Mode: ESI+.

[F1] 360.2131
84.0437 = 20 [C4H6NO+]
86.0959 = 67 [C5H12N+]
101.0730 = 9
116.0706 = 100 [C5H10NO2+]
117.0738 = 15
118.0861 = 57 [C5H12NO2+]
120.0789 = 9
129.0693 = 9 [C10H9+]
132.1023 = 76 [C6H14NO2+]
138.0911 = 9 [C8H12NO+]
183.1129 = 27 [C9H15N2O2+ (loss of C7H15NO4)]
185.1611 = 10
196.1448 = 8 [C10H18N3O+ (loss of C6H12O5)]
197.1273 = 44
200.1402 = 21
201.1226 = 52 [C9H17N2O3+ (loss of C7H13NO3)]
211.1062 = 16
215.1391 = 98 [C10H19N2O3+ (loss of C6H11NO3)]
216.1389 = 27 [C14H18NO+ (loss of C2H12N2O5)]
223.0703 = 11
225.1221 = 12
228.1349 = 20 [C10H18N3O3+ (loss of C6H12O3)]
229.1184 = 58 [C10H17N2O4+ (loss of C6H13NO2)]
231.1679 = 9
242.1490 = 14 [C11H20N3O3+ (loss of C5H10O3)]
243.1316 = 41
244.1402 = 9
276.1523 = 10
324.1925 = 12 [C16H26N3O4+ (loss of 2 H2O)]
340.1870 = 11
341.2187 = 38
342.2027 = 29 [C16H28N3O5+ (loss of H2O)]
343.2083 = 15
358.1353 = 9
358.2026 = 32
360.2148 = 31 [C16H30N3O6+ precursor]
Assignment: Likely formula C16H29N3O6 ([M+H]+, ion C16H30N3O6+). Confidence 0.98. Eluted at 2.2 min.
Structure candidates for C16H29N3O6 [M+H]+, most likely first: Glu-Val-Leu, CC(C)CC(NC(=O)C(NC(=O)C(N)CCC(=O)O)C(C)C)C(=O)O, p=7%; Glu-Leu-Val, CC(C)CC(NC(=O)C(N)CCC(=O)O)C(=O)NC(C(=O)O)C(C)C, p=6%; Glu-Ile-Val, CCC(C)C(NC(=O)C(N)CCC(=O)O)C(=O)NC(C(=O)O)C(C)C, p=4%; Glu-Val-Ile, CCC(C)C(NC(=O)C(NC(=O)C(N)CCC(=O)O)C(C)C)C(=O)O, p=3%; not listed, p=80%

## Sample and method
Organism or sample type: Homo sapiens
Instrument: maXis
Study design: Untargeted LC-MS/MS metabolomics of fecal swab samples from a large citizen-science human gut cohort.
Material: feces
Extract: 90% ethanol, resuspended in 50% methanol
Data set: AmericanGut3K dataset
Tags: Fecal
